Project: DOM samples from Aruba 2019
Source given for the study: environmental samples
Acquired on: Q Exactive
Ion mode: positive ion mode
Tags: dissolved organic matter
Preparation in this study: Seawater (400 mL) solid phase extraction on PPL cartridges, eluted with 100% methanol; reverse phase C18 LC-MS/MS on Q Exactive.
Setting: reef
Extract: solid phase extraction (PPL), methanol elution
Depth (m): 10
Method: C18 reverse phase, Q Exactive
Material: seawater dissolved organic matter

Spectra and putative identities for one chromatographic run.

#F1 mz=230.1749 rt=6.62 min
81.070 : 7% [C6H9+]
83.086 : 9% [C6H11+]
93.070 : 8% [C7H9+]
95.086 : 5% [C7H11+]
107.086 : 7% [C8H11+]
109.102 : 6% [C8H13+]
111.081 : 5% [C7H11O+]
121.101 : 9% [C9H13+]
135.117 : 10% [C10H15+ (loss of C2H9NO3)]
137.096 : 6% [C9H13O+ (loss of C3H11NO2)]
149.132 : 28% [C11H17+ (loss of CH7NO3)]
159.117 : 7% [C12H15+ (loss of H9NO3)]
166.159 : 30% [C11H20N+ (loss of CH2O2 + H2O)]
167.143 : 11% [C11H19O+ (loss of CH5NO2)]
177.127 : 13% [C12H17O+ (loss of 2 H2O + NH3)]
184.170 : 7% [C11H22NO+ (loss of CH2O2)]
194.154 : 12% [C12H20NO+ (loss of 2 H2O)]
195.138 : 22% [C12H19O2+ (loss of H2O + NH3)]
212.164 : 100% [C12H22NO2+ (loss of H2O)]
213.148 : 7% [C12H21O3+ (loss of NH3)]
ID: Ion C12H24NO3+, likely [M+H]+ of C12H23NO3; structure open. (p = 0.98).
Structure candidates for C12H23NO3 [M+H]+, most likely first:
  12-amino-12-oxododecanoic acid, NC(=O)CCCCCCCCCCC(=O)O (in silico): 21%
  other: 79%

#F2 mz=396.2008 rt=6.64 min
107.086 : 14% [C8H11+]
119.086 : 13% [C9H11+]
131.070 : 58% [C6H11O3+]
133.101 : 12% [C10H13+]
157.101 : 14% [C12H13+]
159.117 : 14% [C12H15+]
171.117 : 18% [C13H15+]
255.138 : 19% [C17H19O2+]
269.154 : 28% [C18H21O2+]
271.170 : 19% [C18H23O2+]
273.149 : 14% [C17H21O3+]
287.164 : 23% [C18H23O3+]
297.149 : 26% [C19H21O3+ (loss of CH9NO4)]
299.165 : 14% [C19H23O3+ (loss of CH7NO4)]
301.144 : 17% [C18H21O4+ (loss of C2H9NO3)]
315.159 : 67% [C19H23O4+ (loss of CH7NO3)]
315.195 : 14%
319.155 : 19% [C18H23O5+ (loss of C2H7NO2)]
325.144 : 12% [C20H21O4+ (loss of H9NO3)]
333.132 : 15%
333.170 : 48% [C19H25O5+ (loss of CH5NO2)]
343.154 : 46% [C20H23O5+ (loss of 2 H2O + NH3)]
343.191 : 16%
361.165 : 100% [C20H25O6+ (loss of H2O + NH3)]
361.201 : 17%
379.136 : 15%
379.176 : 80% [C20H27O7+ (loss of NH3)]
396.199 : 20% [C20H30NO7+ (precursor)]
ID: Ion C20H30NO7+, likely [M+NH4]+ of C20H26O7; structure open. (p = 0.95)

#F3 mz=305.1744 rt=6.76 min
95.086 : 17% [C7H11+]
97.065 : 17% [C6H9O+]
101.060 : 21% [C5H9O2+]
105.070 : 18% [C8H9+]
109.065 : 20% [C7H9O+]
111.044 : 30% [C6H7O2+]
119.086 : 19% [C9H11+]
121.101 : 18% [C9H13+]
129.055 : 20% [C6H9O3+]
133.101 : 19% [C10H13+]
145.101 : 20% [C11H13+]
147.065 : 18% [C6H11O4+]
151.075 : 23% [C9H11O2+]
157.101 : 24% [C12H13+]
159.116 : 22% [C12H15+]
171.116 : 24% [C13H15+]
185.133 : 20% [C14H17+]
199.111 : 19% [C14H15O+]
199.148 : 18% [C15H19+]
213.128 : 20% [C15H17O+ (loss of C3H8O3)]
241.122 : 18% [C16H17O2+ (loss of C2H8O2)]
241.159 : 29% [C17H21O+ (loss of CH2O2 + H2O)]
259.169 : 27%
269.154 : 21% [C18H21O2+ (loss of 2 H2O)]
287.129 : 22%
287.164 : 48% [C18H23O3+ (loss of H2O)]
287.200 : 28%
305.174 : 100% [C18H25O4+ (precursor)]
ID: Composition C18H25O4+; not identified further. (p = 1.00)

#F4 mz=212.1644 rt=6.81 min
79.055 : 29% [C6H7+]
81.070 : 97% [C6H9+]
83.050 : 7% [C5H7O+]
83.086 : 19% [C6H11+]
85.065 : 6% [C5H9O+]
91.055 : 19% [C7H7+]
93.070 : 81% [C7H9+]
95.050 : 8% [C6H7O+]
95.086 : 29% [C7H11+]
97.065 : 20% [C6H9O+]
99.081 : 6% [C6H11O+]
105.070 : 7% [C8H9+]
107.086 : 41% [C8H11+]
109.102 : 4% [C8H13+]
111.081 : 14% [C7H11O+]
117.070 : 18% [C9H9+ (loss of C3H13NO2)]
121.065 : 4%
121.101 : 32% [C9H13+ (loss of C3H9NO2)]
131.086 : 17% [C10H11+ (loss of C2H11NO2)]
133.101 : 24% [C10H13+ (loss of C2H9NO2)]
135.117 : 31% [C10H15+ (loss of C2H7NO2)]
149.132 : 100% [C11H17+ (loss of CH5NO2)]
152.115 : 5%
159.117 : 50% [C12H15+ (loss of 2 H2O + NH3)]
166.159 : 4% [C11H20N+ (loss of CH2O2)]
177.127 : 26% [C12H17O+ (loss of H2O + NH3)]
195.138 : 36% [C12H19O2+ (loss of NH3)]
212.164 : 16% [C12H22NO2+ (precursor)]
ID: Composition C12H22NO2+; not identified further. (p = 1.00)

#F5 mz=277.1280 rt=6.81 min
105.019 : 7% [C3H5O4+]
129.018 : 12% [C5H5O4+]
133.050 : 16% [C5H9O4+]
157.050 : 100% [C7H9O4+]
ID: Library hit: Triethyl citrate; C12H20O7; [M+H]+; CCOC(=O)CC(O)(CC(=O)OCC)C(=O)OCC.

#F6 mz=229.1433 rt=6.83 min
83.050 : 27% [C5H7O+]
97.065 : 14% [C6H9O+]
111.044 : 100% [C6H7O2+]
115.076 : 41% [C6H11O2+]
129.055 : 60% [C6H9O3+]
143.070 : 35% [C7H11O3+ (loss of C5H10O)]
147.117 : 5% [C11H15+ (loss of CH6O4)]
161.081 : 30% [C7H13O4+ (loss of C5H8)]
173.071 : 6%
229.144 : 78% [C12H21O4+ (precursor)]
ID: Composition C12H21O4+; not identified further. (p = 0.99)

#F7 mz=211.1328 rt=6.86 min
79.055 : 5% [C6H7+]
81.070 : 26% [C6H9+]
91.055 : 11% [C7H7+]
93.070 : 6% [C7H9+]
95.086 : 8% [C7H11+]
97.065 : 8% [C6H9O+]
105.070 : 19% [C8H9+]
107.086 : 17% [C8H11+]
109.065 : 8% [C7H9O+]
109.101 : 8% [C8H13+]
113.060 : 5% [C6H9O2+ (loss of C6H10O)]
119.086 : 31% [C9H11+ (loss of C3H8O3)]
121.101 : 12% [C9H13+ (loss of C3H6O3)]
123.081 : 13% [C8H11O+ (loss of C4H8O2)]
123.117 : 23% [C9H15+ (loss of C3H4O3)]
133.101 : 13% [C10H13+ (loss of C2H6O3)]
137.096 : 4% [C9H13O+ (loss of C3H6O2)]
147.117 : 65% [C11H15+ (loss of CH2O2 + H2O)]
151.112 : 100% [C10H15O+ (loss of C2H4O2)]
157.101 : 14% [C12H13+ (loss of 3 H2O)]
165.127 : 20% [C11H17O+ (loss of CH2O2)]
175.112 : 21% [C12H15O+ (loss of 2 H2O)]
193.122 : 27% [C12H17O2+ (loss of H2O)]
211.133 : 10% [C12H19O3+ (precursor)]
ID: Ion C12H19O3+, likely [M+H]+ of C12H18O3; structure open. (p = 0.86)

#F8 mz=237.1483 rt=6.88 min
93.070 : 5% [C7H9+]
95.086 : 9% [C7H11+]
105.070 : 5% [C8H9+]
107.086 : 6% [C8H11+]
109.065 : 5% [C7H9O+]
109.101 : 6% [C8H13+]
111.081 : 5% [C7H11O+]
119.086 : 12% [C9H11+]
121.101 : 6% [C9H13+]
123.081 : 22% [C8H11O+]
131.086 : 5% [C10H11+]
133.101 : 5% [C10H13+]
135.081 : 4% [C9H11O+]
135.117 : 14% [C10H15+]
137.096 : 37% [C9H13O+]
149.096 : 4% [C10H13O+ (loss of C4H8O2)]
159.117 : 42% [C12H15+ (loss of C2H6O3)]
161.096 : 14% [C11H13O+ (loss of C3H8O2)]
173.133 : 5% [C13H17+ (loss of CH2O2 + H2O)]
177.127 : 20% [C12H17O+ (loss of C2H4O2)]
179.107 : 100% [C11H15O2+ (loss of C3H6O)]
191.107 : 5% [C12H15O2+ (loss of C2H6O)]
191.143 : 6% [C13H19O+ (loss of CH2O2)]
192.147 : 7%
201.128 : 5% [C14H17O+ (loss of 2 H2O)]
219.102 : 5%
219.138 : 15% [C14H19O2+ (loss of H2O)]
237.148 : 18% [C14H21O3+ (precursor)]
ID: Ion C14H21O3+, likely [M+H]+ of C14H20O3; structure open. (p = 0.76).
Structure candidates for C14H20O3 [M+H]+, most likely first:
  CC(=O)C=C(C)C12OOC(C=C1C)CC2(C)C: 47%
  CC(=O)C=C(C)C12OC1(C)C1OC1CC2(C)C: 12%
  4-[5-(4-oxopentan-2-yl)furan-2-yl]pentan-2-one, CC(=O)CC(C)c1ccc(C(C)CC(C)=O)o1: 10%
  other: 31%

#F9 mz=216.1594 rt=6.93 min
86.097 : 100% [C5H12N+]
128.107 : 63% [C7H14NO+ (*CN(CCCC)C(C)=O)]
170.117 : 96% [C9H16NO2+ (loss of C2H6O)]
174.149 : 12% [C9H20NO2+ (loss of C2H2O)]
ID: Level 2: Ethyl 3-(N-butylacetamido)propionate | C11H21NO3 | [M+H]+ | CCCCN(CCC(=O)OCC)C(C)=O

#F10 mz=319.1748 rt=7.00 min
83.050 : 4% [C5H7O+]
101.060 : 100% [C5H9O2+]
111.044 : 22% [C6H7O2+]
129.055 : 18% [C6H9O3+]
147.065 : 11% [C6H11O4+]
247.117 : 10% [C11H19O6+ (loss of C4H8O)]
ID: Ion C15H27O7+, likely [M+H]+ of C15H26O7; structure open. (p = 0.92).
Structure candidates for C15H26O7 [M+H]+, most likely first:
  5-[6-(4-hydroxybutoxy)-6-oxohexanoyl]oxypentanoic acid, O=C(O)CCCCOC(=O)CCCCC(=O)OCCCCO: 14%
  other: 86%

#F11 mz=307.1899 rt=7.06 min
95.086 : 12% [C7H11+]
107.086 : 13% [C8H11+]
109.065 : 19% [C7H9O+]
109.101 : 16% [C8H13+]
119.086 : 11% [C9H11+]
123.081 : 16% [C8H11O+]
125.060 : 11% [C7H9O2+]
125.096 : 12% [C8H13O+]
135.081 : 12% [C9H11O+]
141.055 : 24% [C7H9O3+]
145.101 : 12% [C11H13+]
147.117 : 10% [C11H15+]
151.075 : 78% [C9H11O2+]
159.117 : 12% [C12H15+]
165.091 : 16% [C10H13O2+]
189.127 : 31% [C13H17O+]
205.122 : 12% [C13H17O2+]
207.138 : 32% [C13H19O2+]
213.128 : 12% [C15H17O+ (loss of C3H10O3)]
231.138 : 51% [C15H19O2+ (loss of C3H8O2)]
243.138 : 14% [C16H19O2+ (loss of C2H8O2)]
249.148 : 37% [C15H21O3+ (loss of C3H6O)]
261.148 : 11%
263.161 : 10%
271.168 : 13%
289.143 : 14%
289.180 : 29% [C18H25O3+ (loss of H2O)]
307.190 : 100% [C18H27O4+ (precursor)]
ID: Composition C18H27O4+; not identified further. (p = 1.00)

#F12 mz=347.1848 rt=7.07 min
93.070 : 10% [C7H9+]
95.086 : 13% [C7H11+]
105.070 : 14% [C8H9+]
107.086 : 12% [C8H11+]
119.086 : 13% [C9H11+]
121.065 : 10% [C8H9O+]
121.101 : 10% [C9H13+]
131.086 : 12% [C10H11+]
133.101 : 11% [C10H13+]
135.081 : 9% [C9H11O+]
145.101 : 13% [C11H13+]
157.101 : 13% [C12H13+]
159.080 : 9% [C11H11O+]
159.117 : 13% [C12H15+]
171.117 : 14% [C13H15+]
199.112 : 10% [C14H15O+]
229.123 : 9% [C15H17O2+]
241.123 : 10% [C16H17O2+]
241.159 : 10% [C17H21O+]
255.175 : 12% [C18H23O+ (loss of C2H4O4)]
283.169 : 20% [C19H23O2+ (loss of CH2O2 + H2O)]
287.165 : 13% [C18H23O3+ (loss of C2H4O2)]
301.144 : 12% [C18H21O4+ (loss of C2H6O)]
301.180 : 19% [C19H25O3+ (loss of CH2O2)]
311.164 : 17% [C20H23O3+ (loss of 2 H2O)]
329.138 : 16%
329.175 : 37% [C20H25O4+ (loss of H2O)]
347.184 : 100% [C20H27O5+ (precursor)]
ID: Composition C20H27O5+; not identified further. (p = 1.00)

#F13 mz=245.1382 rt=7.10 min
83.050 : 6% [C5H7O+]
99.081 : 100% [C6H11O+]
101.060 : 18% [C5H9O2+]
111.044 : 20% [C6H7O2+]
129.055 : 17% [C6H9O3+]
147.065 : 9% [C6H11O4+ (loss of C6H10O)]
195.101 : 5% [C11H15O3+ (loss of CH6O2)]
213.112 : 5% [C11H17O4+ (loss of CH4O)]
245.138 : 4% [C12H21O5+ (precursor)]
ID: Composition C12H21O5+; not identified further. (p = 1.00)

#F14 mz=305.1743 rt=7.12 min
93.071 : 13% [C7H9+]
95.086 : 14% [C7H11+]
105.070 : 14% [C8H9+]
107.086 : 16% [C8H11+]
111.045 : 13% [C6H7O2+]
119.086 : 20% [C9H11+]
121.101 : 14% [C9H13+]
123.081 : 13% [C8H11O+]
133.101 : 15% [C10H13+]
143.086 : 13% [C11H11+]
145.101 : 63% [C11H13+]
151.075 : 32% [C9H11O2+]
157.101 : 14% [C12H13+]
159.117 : 18% [C12H15+]
171.117 : 15% [C13H15+]
185.133 : 17% [C14H17+]
189.127 : 14% [C13H17O+]
199.148 : 14% [C15H19+]
207.138 : 17% [C13H19O2+ (loss of C5H6O2)]
227.143 : 15% [C16H19O+ (loss of C2H6O3)]
231.138 : 13% [C15H19O2+ (loss of C3H6O2)]
241.159 : 24% [C17H21O+ (loss of CH2O2 + H2O)]
245.153 : 23% [C16H21O2+ (loss of C2H4O2)]
259.169 : 18% [C17H23O2+ (loss of CH2O2)]
269.154 : 18% [C18H21O2+ (loss of 2 H2O)]
287.129 : 14%
287.165 : 43% [C18H23O3+ (loss of H2O)]
305.175 : 100% [C18H25O4+ (precursor)]
ID: Composition C18H25O4+; not identified further. (p = 1.00)

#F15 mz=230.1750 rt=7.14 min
91.055 : 4% [C7H7+]
93.070 : 5% [C7H9+]
97.065 : 4% [C6H9O+]
107.086 : 14% [C8H11+]
111.081 : 7% [C7H11O+]
119.086 : 16% [C9H11+]
125.096 : 12% [C8H13O+]
133.101 : 5% [C10H13+ (loss of C2H11NO3)]
135.081 : 12% [C9H11O+ (loss of C3H13NO2)]
135.117 : 12% [C10H15+ (loss of C2H9NO3)]
137.096 : 5% [C9H13O+ (loss of C3H11NO2)]
149.132 : 8% [C11H17+ (loss of CH7NO3)]
153.091 : 16% [C9H13O2+ (loss of C3H11NO)]
159.117 : 9% [C12H15+ (loss of H9NO3)]
170.154 : 24% [C10H20NO+ (loss of C2H4O2)]
177.127 : 26% [C12H17O+ (loss of 2 H2O + NH3)]
183.998 : 5%
195.138 : 44% [C12H19O2+ (loss of H2O + NH3)]
198.149 : 100% [C11H20NO2+ (loss of CH4O)]
211.993 : 16%
213.148 : 15% [C12H21O3+ (loss of NH3)]
230.175 : 9% [C12H24NO3+ (precursor)]
ID: Composition C12H24NO3+; not identified further. (p = 1.00)

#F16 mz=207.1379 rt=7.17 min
81.071 : 19% [C6H9+]
91.055 : 13% [C7H7+]
93.070 : 25% [C7H9+]
95.086 : 15% [C7H11+]
105.070 : 24% [C8H9+]
107.086 : 39% [C8H11+]
109.065 : 19% [C7H9O+ (loss of C6H10O)]
109.102 : 38% [C8H13+ (loss of C5H6O2)]
119.086 : 40% [C9H11+ (loss of C4H8O2)]
121.101 : 27% [C9H13+ (loss of C4H6O2)]
123.081 : 28% [C8H11O+ (loss of C5H8O)]
123.117 : 15% [C9H15+ (loss of C4H4O2)]
133.101 : 21% [C10H13+ (loss of C3H6O2)]
137.096 : 13% [C9H13O+ (loss of C4H6O)]
147.080 : 23% [C10H11O+ (loss of C3H8O)]
147.117 : 55% [C11H15+ (loss of C2H4O2)]
149.096 : 30% [C10H13O+ (loss of C3H6O)]
149.132 : 17% [C11H17+ (loss of C2H2O2)]
151.075 : 57% [C9H11O2+ (loss of C4H8)]
161.096 : 19% [C11H13O+ (loss of C2H6O)]
161.132 : 46% [C12H17+ (loss of CH2O2)]
165.091 : 23% [C10H13O2+ (loss of C3H6)]
165.127 : 55% [C11H17O+ (loss of C2H2O)]
171.117 : 22% [C13H15+ (loss of 2 H2O)]
179.143 : 25% [C12H19O+ (loss of CO)]
189.091 : 24%
189.127 : 73% [C13H17O+ (loss of H2O)]
207.138 : 100% [C13H19O2+ (precursor)]
ID: Composition C13H19O2+; not identified further. (p = 1.00)

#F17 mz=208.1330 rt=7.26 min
84.960 : 19%
100.076 : 11% [C5H10NO+]
102.971 : 4%
125.986 : 4%
135.044 : 86% [C8H7O2+ (loss of C4H11N)]
143.997 : 6%
208.133 : 100% [C12H18NO2+ (precursor)]
ID: Composition C12H18NO2+; not identified further. (p = 1.00)

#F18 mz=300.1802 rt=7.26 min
81.070 : 24% [C6H9+]
82.066 : 6% [C5H8N+]
83.050 : 6% [C5H7O+]
86.061 : 63% [C4H8NO+]
89.060 : 7% [C4H9O2+]
93.070 : 5% [C7H9+]
95.086 : 15% [C7H11+]
100.076 : 7% [C5H10NO+]
109.101 : 7% [C8H13+]
112.076 : 14% [C6H10NO+]
113.060 : 7% [C6H9O2+]
115.039 : 6% [C5H7O3+]
121.101 : 7% [C9H13+]
123.081 : 11% [C8H11O+]
123.117 : 100% [C9H15+]
140.143 : 21% [C9H18N+]
168.138 : 38% [C10H18NO+]
201.129 : 6% [C14H17O+ (loss of CH9NO4)]
205.122 : 6% [C13H17O2+ (loss of C2H9NO3)]
219.139 : 10% [C14H19O2+ (loss of CH7NO3)]
223.133 : 11% [C13H19O3+ (loss of C2H7NO2)]
237.148 : 17%
247.133 : 7% [C15H19O3+ (loss of 2 H2O + NH3)]
247.170 : 7%
263.734 : 8%
265.144 : 25% [C15H21O4+ (loss of H2O + NH3)]
265.179 : 7%
283.154 : 18% [C15H23O5+ (loss of NH3)]
ID: Tentative composition C15H26NO5+. (p = 0.81)

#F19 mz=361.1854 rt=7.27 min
101.060 : 13% [C5H9O2+]
111.044 : 21% [C6H7O2+]
129.055 : 19% [C6H9O3+]
147.065 : 11% [C6H11O4+]
215.128 : 100% [C11H19O4+]
ID: Ion C17H29O8+, likely [M+H]+ of C17H28O8; structure open. Class: Carboxylic acids and derivatives. (p = 0.97).
Structure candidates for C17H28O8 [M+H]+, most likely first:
  CC(C)(COC(=O)CCCCC(=O)O)COC(=O)CCCCC(=O)O: 46%
  6-[5-(5-carboxypentanoyloxy)pentoxy]-6-oxohexanoic acid, O=C(O)CCCCC(=O)OCCCCCOC(=O)CCCCC(=O)O: 10%
  6-[3-(5-carboxypentanoyloxy)pentoxy]-6-oxohexanoic acid, CCC(CCOC(=O)CCCCC(=O)O)OC(=O)CCCCC(=O)O: 9%
  6-[2-(5-carboxypentanoyloxy)pentoxy]-6-oxohexanoic acid, CCCC(COC(=O)CCCCC(=O)O)OC(=O)CCCCC(=O)O: 5%
  6-[4-(5-carboxypentanoyloxy)pentoxy]-6-oxohexanoic acid, CC(CCCOC(=O)CCCCC(=O)O)OC(=O)CCCCC(=O)O: 4%
  other: 26%

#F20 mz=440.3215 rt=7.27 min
97.065 : 22% [C6H9O+]
101.097 : 5% [C6H13O+]
115.076 : 100% [C6H11O2+]
117.091 : 73% [C6H13O2+]
142.087 : 6%
173.117 : 10% [C9H17O3+]
175.133 : 24% [C9H19O3+]
231.159 : 10% [C12H23O4+]
233.175 : 8% [C12H25O4+]
336.253 : 5% [C20H34NO3+]
359.185 : 4%
405.188 : 4%
422.243 : 5%
ID: Ion C21H46NO8+, likely [M+NH4]+ of C21H42O8; structure open. (p = 0.94)
